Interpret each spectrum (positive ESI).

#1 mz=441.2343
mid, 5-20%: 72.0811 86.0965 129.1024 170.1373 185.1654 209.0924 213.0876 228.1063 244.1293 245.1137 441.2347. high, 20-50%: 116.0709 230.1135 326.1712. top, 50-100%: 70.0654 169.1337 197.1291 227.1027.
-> Main product ions: 326.1712 C15H24N3O5+, 230.1135 C9H16N3O4+, 227.1027 C10H15N2O4+, 197.1291 C10H17N2O2+, 169.1337 C9H17N2O+, 70.0654 C4H8N+. C20H33N4O7+; most likely C20H32N4O7 as [M+H]+. No structure assigned. Likely class: Polypeptides. Estimated probability 0.96. Retention time: 2.4 min.
Possible structures for C20H32N4O7 [M+H]+ (probability): 0.22 CC(C)C(NC(=O)C1CCCN1)C(=O)NC(CCC(=O)O)C(=O)N1CCCC1C(=O)O (in silico) | 0.78 none of these

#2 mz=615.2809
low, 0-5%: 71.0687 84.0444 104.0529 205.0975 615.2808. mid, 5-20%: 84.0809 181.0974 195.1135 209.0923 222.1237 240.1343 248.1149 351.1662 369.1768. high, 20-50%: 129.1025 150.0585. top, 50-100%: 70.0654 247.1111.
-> Peaks explained: 247.1111 C10H19N2O3S+, 70.0654 C4H8N+. C26H43N6O9S+; most likely C26H42N6O9S as [M+H]+. No structure assigned. Likely class: Polypeptides. Estimated probability 0.97. Retention time: 2.7 min.
Possible structures for C26H42N6O9S [M+H]+ (probability): 0.21 CSCCC(NC(=O)C1CCCN1C(=O)C(CCC(=O)O)NC(=O)C(CCCCN)NC(=O)C1CCC(=O)N1)C(=O)O (in silico) | 0.79 none of these

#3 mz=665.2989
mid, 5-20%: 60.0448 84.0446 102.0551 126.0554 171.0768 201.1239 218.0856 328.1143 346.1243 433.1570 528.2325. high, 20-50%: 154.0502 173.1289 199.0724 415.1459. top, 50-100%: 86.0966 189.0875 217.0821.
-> Fragment formulas: 217.0821 C8H13N2O5+, 189.0875 C7H13N2O4+, 86.0966 C5H12N+. C26H45N6O14+; most likely C26H44N6O14 as [M+H]+. No structure assigned. Likely class: Polypeptides. Estimated probability 0.95. Retention time: 2.4 min.

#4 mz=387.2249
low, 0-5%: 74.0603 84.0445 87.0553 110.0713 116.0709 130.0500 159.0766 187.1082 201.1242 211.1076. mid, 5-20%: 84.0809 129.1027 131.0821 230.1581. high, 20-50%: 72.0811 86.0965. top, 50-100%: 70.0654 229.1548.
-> C17H31N4O6+; most likely C17H30N4O6 as [M+H]+. No structure assigned. Likely class: Polypeptides. Estimated probability 0.98. Retention time: 2.6 min.

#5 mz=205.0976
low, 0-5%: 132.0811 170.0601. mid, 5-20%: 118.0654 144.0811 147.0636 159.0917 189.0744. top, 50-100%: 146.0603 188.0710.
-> The precursor loses H3N (ammonia) to 188.0710, CH2O2 (formic acid (or H2O + CO)) to 159.0917. Characteristic ions: 159.0917 tryptophan immonium. Level 2: Tryptophan | C11H12N2O2 | [M+H]+ | NC(Cc1c[nH]c2ccccc12)C(=O)O The isomer O=C(O)CNCc1c[nH]c2ccccc12 fits about as well. Belongs to Organoheterocyclic compounds > Indoles and derivatives. Retention time: 2.5 min.

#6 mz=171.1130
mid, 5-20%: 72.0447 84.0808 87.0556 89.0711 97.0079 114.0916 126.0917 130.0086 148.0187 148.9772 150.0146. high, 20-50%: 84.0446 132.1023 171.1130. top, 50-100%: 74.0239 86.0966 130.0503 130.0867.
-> Assigned ions: 130.0867 C6H12NO2+, 86.0966 C5H12N+, 74.0239 C2H4NO2+. Composition C8H15N2O2+; not identified further. Estimated probability 0.91. Retention time: 2.4 min.

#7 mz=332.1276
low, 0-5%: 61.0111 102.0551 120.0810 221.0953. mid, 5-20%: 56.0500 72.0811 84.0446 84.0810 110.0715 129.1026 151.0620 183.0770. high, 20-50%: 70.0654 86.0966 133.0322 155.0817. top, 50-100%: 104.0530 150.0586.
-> Fragments: 155.0817 C7H11N2O2+, 150.0586 C5H12NO2S+, 133.0322 C5H9O2S+, 104.0530 C4H10NS+. C13H22N3O5S+; most likely C13H21N3O5S as [M+H]+. No structure assigned. Estimated probability 0.97. Retention time: 2.6 min.
Possible structures (probability): 0.19 CSCCC(NC(=O)C(C)NC(=O)C1CCC(=O)N1)C(=O)O as [M+H]+ (in silico) | 0.07 Glu-Ala-Met, CSCCC(NC(=O)C(C)NC(=O)C(N)CCC(=O)O)C(=O)O as [M+H-H2O]+ | 0.74 none of these

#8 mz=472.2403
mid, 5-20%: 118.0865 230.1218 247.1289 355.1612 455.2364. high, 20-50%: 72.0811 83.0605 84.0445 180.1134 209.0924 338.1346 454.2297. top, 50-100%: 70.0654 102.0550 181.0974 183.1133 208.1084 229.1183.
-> Assigned ions: 229.1183 C10H17N2O4+, 208.1084 C10H14N3O2+, 183.1133 C9H15N2O2+, 181.0974 C9H13N2O2+, 102.0550 C4H8NO2+, 70.0654 C4H8N+. C20H34N5O8+; most likely C20H33N5O8 as [M+H]+. No structure assigned. Estimated probability 1.00. Retention time: 2.2 min.
Possible structures for C20H33N5O8 [M+H]+ (probability): 0.12 CC(C)C(NC(=O)C(CCC(=O)O)NC(=O)C1CCCN1C(=O)C(N)CCC(N)=O)C(=O)O (in silico) | 0.88 none of these

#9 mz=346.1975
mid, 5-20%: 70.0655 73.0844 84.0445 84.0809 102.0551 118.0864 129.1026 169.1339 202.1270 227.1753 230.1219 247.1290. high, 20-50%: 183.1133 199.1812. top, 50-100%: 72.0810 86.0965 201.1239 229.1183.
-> Fragment formulas: 86.0965 C5H12N+, 72.0810 C4H10N+. C15H28N3O6+; most likely C15H27N3O6 as [M+H]+. No structure assigned. Estimated probability 0.98. Retention time: 2.6 min.

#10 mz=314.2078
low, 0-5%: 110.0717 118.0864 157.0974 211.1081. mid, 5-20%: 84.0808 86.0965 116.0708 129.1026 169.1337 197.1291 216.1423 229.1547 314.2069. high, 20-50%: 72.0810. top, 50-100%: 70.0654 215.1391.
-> Fragments: 215.1391 C10H19N2O3+, 70.0654 C4H8N+. C15H28N3O4+; most likely C15H27N3O4 as [M+H]+. No structure assigned. Estimated probability 0.98. Retention time: 2.4 min.
Possible structures for C15H27N3O4 [M+H]+ (probability): 0.22 Val-Pro-Val, CC(C)C(N)C(=O)N1CCCC1C(=O)NC(C(=O)O)C(C)C | 0.08 Pro-Val-Val, CC(C)C(NC(=O)C(NC(=O)C1CCCN1)C(C)C)C(=O)O | 0.06 Val-Val-Pro, CC(C)C(N)C(=O)NC(C(=O)N1CCCC1C(=O)O)C(C)C | 0.64 none of these

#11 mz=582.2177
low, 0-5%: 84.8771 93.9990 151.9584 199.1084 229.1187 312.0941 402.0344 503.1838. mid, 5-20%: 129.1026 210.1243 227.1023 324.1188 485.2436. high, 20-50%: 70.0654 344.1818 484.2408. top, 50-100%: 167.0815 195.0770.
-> Main product ions: 484.2408 C21H34N5O8+, 195.0770 C9H11N2O3+, 167.0815 C8H11N2O2+, 70.0654 C4H8N+. C21H37N5O12P+; most likely C21H36N5O12P as [M+H]+. No structure assigned. Estimated probability 0.96. Retention time: 2.3 min.

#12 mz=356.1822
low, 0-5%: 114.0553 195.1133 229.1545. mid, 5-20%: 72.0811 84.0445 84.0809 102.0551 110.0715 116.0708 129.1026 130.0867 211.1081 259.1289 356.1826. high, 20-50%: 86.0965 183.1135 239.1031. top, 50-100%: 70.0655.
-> Assigned ions: 86.0965 C5H12N+, 70.0655 C4H8N+. C16H26N3O6+; most likely C16H25N3O6 as [M+H]+. No structure assigned. Estimated probability 0.92. Retention time: 2.6 min.

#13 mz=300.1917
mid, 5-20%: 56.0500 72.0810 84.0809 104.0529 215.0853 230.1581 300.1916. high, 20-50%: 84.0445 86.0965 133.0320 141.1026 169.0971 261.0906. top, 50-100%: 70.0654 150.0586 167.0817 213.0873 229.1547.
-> Fragment formulas: 229.1547 C11H21N2O3+, 213.0873 C9H13N2O4+, 167.0817 C8H11N2O2+, 141.1026 C7H13N2O+, 84.0445 C4H6NO+, 70.0654 C4H8N+. C14H26N3O4+; most likely C14H25N3O4 as [M+H]+. No structure assigned. Estimated probability 0.99. Retention time: 2.4 min.
Possible structures for C14H25N3O4 [M+H]+ (probability): 0.07 Ala-Pro-Ile, CCC(C)C(NC(=O)C1CCCN1C(=O)C(C)N)C(=O)O | 0.03 Ala-Pro-Leu, CC(C)CC(NC(=O)C1CCCN1C(=O)C(C)N)C(=O)O | 0.90 none of these

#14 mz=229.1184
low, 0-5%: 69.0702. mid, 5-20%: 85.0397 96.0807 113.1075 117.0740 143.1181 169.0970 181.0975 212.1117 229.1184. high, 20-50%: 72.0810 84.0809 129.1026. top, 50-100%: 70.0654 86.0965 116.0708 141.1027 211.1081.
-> Fragment formulas: 211.1081 C10H15N2O3+, 141.1027 C7H13N2O+, 129.1026 C6H13N2O+, 116.0708 C5H10NO2+, 86.0965 C5H12N+, 70.0654 C4H8N+. Composition C10H17N2O4+; not identified further. Likely class: Carboxylic acids and derivatives. Estimated probability 1.00. Retention time: 2.6 min.

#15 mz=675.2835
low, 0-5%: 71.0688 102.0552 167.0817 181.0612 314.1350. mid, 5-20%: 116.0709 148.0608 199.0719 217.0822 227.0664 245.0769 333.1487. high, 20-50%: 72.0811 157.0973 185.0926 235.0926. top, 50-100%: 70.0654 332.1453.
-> Assigned ions: 332.1453 C13H22N3O7+, 185.0926 C8H13N2O3+, 70.0654 C4H8N+. Composition C27H43N6O14+; not identified further. Estimated probability 0.92. Retention time: 2.5 min.

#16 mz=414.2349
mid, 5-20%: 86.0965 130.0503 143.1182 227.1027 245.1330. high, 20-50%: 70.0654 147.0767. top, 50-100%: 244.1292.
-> Fragments: 244.1292 C10H18N3O4+, 227.1027 C10H15N2O4+, 147.0767 C5H11N2O3+, 143.1182 C7H15N2O+, 130.0503 C5H8NO3+, 70.0654 C4H8N+. C18H32N5O6+; most likely C18H31N5O6 as [M+H]+. No structure assigned. Likely class: Polypeptides. Estimated probability 1.00. Retention time: 2.4 min.
Possible structures for C18H31N5O6 [M+H]+ (probability): 0.06 CC(C)CC(NC(=O)CN)C(=O)N1CCCC1C(=O)NC(CCC(N)=O)C(=O)O (in silico) | 0.05 CCC(C)C(NC(=O)CN)C(=O)N1CCCC1C(=O)NC(CCC(N)=O)C(=O)O (in silico) | 0.89 none of these

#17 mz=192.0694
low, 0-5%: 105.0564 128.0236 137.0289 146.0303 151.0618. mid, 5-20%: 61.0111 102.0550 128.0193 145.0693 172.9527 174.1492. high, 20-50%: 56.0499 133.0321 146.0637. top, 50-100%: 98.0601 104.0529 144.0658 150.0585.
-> Losses: CH4S (methanethiol) to 144.0658. [M+H]+, C7H13NO3S, CSCCC(NC(C)=O)C(=O)O, N-acetyl-dl-methionine [level 2] Could also be CCCC(=O)NC(CS)C(=O)O. Belongs to Organic acids and derivatives / Carboxylic acids and derivatives. Retention time: 2.4 min.

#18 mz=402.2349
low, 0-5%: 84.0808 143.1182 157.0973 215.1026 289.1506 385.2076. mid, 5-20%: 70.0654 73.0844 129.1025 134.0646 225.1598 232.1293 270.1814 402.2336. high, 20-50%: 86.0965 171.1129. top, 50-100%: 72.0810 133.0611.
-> Fragment formulas: 171.1129 C8H15N2O2+, 133.0611 C4H9N2O3+, 86.0965 C5H12N+, 72.0810 C4H10N+. C17H32N5O6+; most likely C17H31N5O6 as [M+H]+. No structure assigned. Likely class: Polypeptides. Estimated probability 0.99. Retention time: 2.2 min.
Possible structures for C17H31N5O6 [M+H]+ (probability): 0.10 CCC(C)C(N)C(=O)NCC(=O)NC(C(=O)NC(CC(N)=O)C(=O)O)C(C)C (in silico) | 0.06 CC(C)CC(N)C(=O)NCC(=O)NC(C(=O)NC(CC(N)=O)C(=O)O)C(C)C (in silico) | 0.84 none of these

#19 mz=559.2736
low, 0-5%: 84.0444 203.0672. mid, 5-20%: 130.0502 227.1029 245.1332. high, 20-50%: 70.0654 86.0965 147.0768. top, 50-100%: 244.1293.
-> Peaks explained: 244.1293 C10H18N3O4+, 147.0768 C5H11N2O3+, 70.0654 C4H8N+. Composition C23H39N6O10+; not identified further. Likely class: Polypeptides. Estimated probability 0.98. Retention time: 2.6 min.

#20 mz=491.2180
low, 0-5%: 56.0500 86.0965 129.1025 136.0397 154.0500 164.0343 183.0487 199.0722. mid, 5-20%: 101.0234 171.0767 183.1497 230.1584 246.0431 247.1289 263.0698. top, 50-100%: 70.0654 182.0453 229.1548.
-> Main product ions: 229.1548 C11H21N2O3+, 183.1497 C10H19N2O+, 182.0453 C8H8NO4+, 171.0767 C7H11N2O3+, 101.0234 C4H5O3+, 70.0654 C4H8N+. Composition C20H35N4O8S+; not identified further. Likely class: Polypeptides. Estimated probability 1.00. Retention time: 2.6 min.

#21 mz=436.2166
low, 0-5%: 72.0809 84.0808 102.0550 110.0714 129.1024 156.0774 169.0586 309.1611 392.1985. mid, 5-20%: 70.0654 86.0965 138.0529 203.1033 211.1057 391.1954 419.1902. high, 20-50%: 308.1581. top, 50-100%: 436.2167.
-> Fragment formulas: 419.1902 C18H28N4NaO6+, 391.1954 C17H28N4NaO5+, 308.1581 C13H23N3NaO4+, 211.1057 C8H16N2NaO3+, 203.1033 C8H15N2O4+, 70.0654 C4H8N+. C18H31N5NaO6+; most likely C18H31N5O6 as [M+Na]+. No structure assigned. Likely class: Polypeptides. Estimated probability 0.98. Retention time: 2.4 min.

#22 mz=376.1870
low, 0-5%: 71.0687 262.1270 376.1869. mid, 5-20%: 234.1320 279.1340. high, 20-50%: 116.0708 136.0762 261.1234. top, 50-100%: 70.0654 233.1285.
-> Main product ions: 261.1234 C14H17N2O3+, 233.1285 C13H17N2O2+, 70.0654 C4H8N+. C19H26N3O5+; most likely C19H25N3O5 as [M+H]+. No structure assigned. Estimated probability 1.00. Retention time: 2.6 min.
Possible structures for C19H25N3O5 [M+H]+ (probability): 0.46 Pro-Tyr-Pro, O=C(NC(Cc1ccc(O)cc1)C(=O)N1CCCC1C(=O)O)C1CCCN1 | 0.06 Tyr-Pro-Pro, NC(Cc1ccc(O)cc1)C(=O)N1CCCC1C(=O)N1CCCC1C(=O)O | 0.48 none of these

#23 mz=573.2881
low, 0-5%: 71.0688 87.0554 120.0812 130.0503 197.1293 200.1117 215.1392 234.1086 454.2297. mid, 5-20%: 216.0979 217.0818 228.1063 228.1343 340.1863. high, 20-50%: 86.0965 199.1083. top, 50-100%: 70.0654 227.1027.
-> Assigned ions: 227.1027 C10H15N2O4+, 217.0818 C8H13N2O5+, 216.0979 C8H14N3O4+, 199.1083 C9H15N2O3+, 86.0965 C5H12N+, 70.0654 C4H8N+. C24H41N6O10+; most likely C24H40N6O10 as [M+H]+. No structure assigned. Likely class: Polypeptides. Estimated probability 0.99. Retention time: 2.6 min.
Possible structures for C24H40N6O10 [M+H]+ (probability): 0.09 CC(C)CC(NC(=O)C(CCC(=O)O)NC(=O)C1CCCN1)C(=O)NC(CC(N)=O)C(=O)NC(C(=O)O)C(C)O (in silico) | 0.03 CCC(C)C(NC(=O)C(CCC(=O)O)NC(=O)C1CCCN1)C(=O)NC(CC(N)=O)C(=O)NC(C(=O)O)C(C)O (in silico) | 0.88 none of these

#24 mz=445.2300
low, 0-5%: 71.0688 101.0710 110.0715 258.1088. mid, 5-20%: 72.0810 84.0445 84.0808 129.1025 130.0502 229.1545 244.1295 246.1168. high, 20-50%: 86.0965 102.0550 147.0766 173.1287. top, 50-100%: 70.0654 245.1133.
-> Assigned ions: 245.1133 C10H17N2O5+, 70.0654 C4H8N+. C19H33N4O8+; most likely C19H32N4O8 as [M+H]+. No structure assigned. Likely class: Polypeptides. Estimated probability 0.99. Retention time: 2.7 min.

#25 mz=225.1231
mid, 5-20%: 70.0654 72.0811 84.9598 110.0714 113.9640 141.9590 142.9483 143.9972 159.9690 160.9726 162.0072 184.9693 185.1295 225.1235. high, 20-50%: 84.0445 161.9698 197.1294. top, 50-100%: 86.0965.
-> Main product ions: 86.0965 C5H12N+, 84.0445 C4H6NO+. Composition C11H17N2O3+; not identified further. Estimated probability 0.98. Retention time: 2.5 min.
Possible structures for C11H18N2O4 [M+H-H2O]+ (probability): 0.07 CC(C)CC1NC(=O)C(CCC(=O)O)NC1=O | 0.03 Pyroglutamylleucine, CC(C)CC(NC(=O)C1CCC(=O)N1)C(=O)O | 0.90 none of these

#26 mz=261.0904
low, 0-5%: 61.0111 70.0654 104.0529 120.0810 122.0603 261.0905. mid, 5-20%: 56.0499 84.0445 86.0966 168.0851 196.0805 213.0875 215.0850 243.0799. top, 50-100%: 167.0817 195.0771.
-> Peaks explained: 215.0850 C9H15N2O2S+, 213.0875 C9H13N2O4+, 195.0771 C9H11N2O3+, 167.0817 C8H11N2O2+, 86.0966 C5H12N+, 56.0499 C3H6N+. C10H17N2O4S+; most likely C10H16N2O4S as [M+H]+. No structure assigned. Estimated probability 0.96. Retention time: 2.2 min.
Possible structures for C10H16N2O4S [M+H]+ (probability): 0.17 CSCCC1NC(=O)C(CCC(=O)O)NC1=O (in silico) | 0.83 none of these

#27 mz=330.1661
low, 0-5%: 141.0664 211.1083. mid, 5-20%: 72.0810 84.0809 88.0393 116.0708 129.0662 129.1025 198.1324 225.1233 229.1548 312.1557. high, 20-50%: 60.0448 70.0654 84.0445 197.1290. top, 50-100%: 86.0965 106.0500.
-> Assigned ions: 106.0500 C3H8NO3+, 86.0965 C5H12N+. Composition C14H24N3O6+; not identified further. Estimated probability 1.00. Retention time: 2.7 min.

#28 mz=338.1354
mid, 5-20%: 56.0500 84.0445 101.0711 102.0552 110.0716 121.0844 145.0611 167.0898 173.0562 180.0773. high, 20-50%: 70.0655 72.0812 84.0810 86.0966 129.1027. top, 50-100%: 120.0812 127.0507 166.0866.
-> Main product ions: 166.0866 C9H12NO2+, 127.0507 C5H7N2O2+, 120.0812 C8H10N+, 72.0812 C4H10N+. Composition C15H20N3O6+; not identified further. Likely class: Carboxylic acids and derivatives. Estimated probability 1.00. Retention time: 2.4 min.

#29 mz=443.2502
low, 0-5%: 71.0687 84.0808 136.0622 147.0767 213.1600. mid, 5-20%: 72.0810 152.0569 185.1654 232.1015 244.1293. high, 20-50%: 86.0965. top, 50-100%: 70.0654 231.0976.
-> Fragment formulas: 231.0976 C9H15N2O5+, 185.1654 C10H21N2O+, 86.0965 C5H12N+, 70.0654 C4H8N+. C20H35N4O7+; most likely C20H34N4O7 as [M+H]+. No structure assigned. Estimated probability 0.99. Retention time: 2.5 min.

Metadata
Source: Staphylococcus aureus
Mass spectrometer: Q Exactive
Preparation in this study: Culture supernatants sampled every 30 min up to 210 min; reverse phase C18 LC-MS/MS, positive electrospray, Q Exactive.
Material: culture supernatant
Medium: RPMI + 10% LB
Method: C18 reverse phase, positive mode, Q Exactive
Time: 210 min
Title: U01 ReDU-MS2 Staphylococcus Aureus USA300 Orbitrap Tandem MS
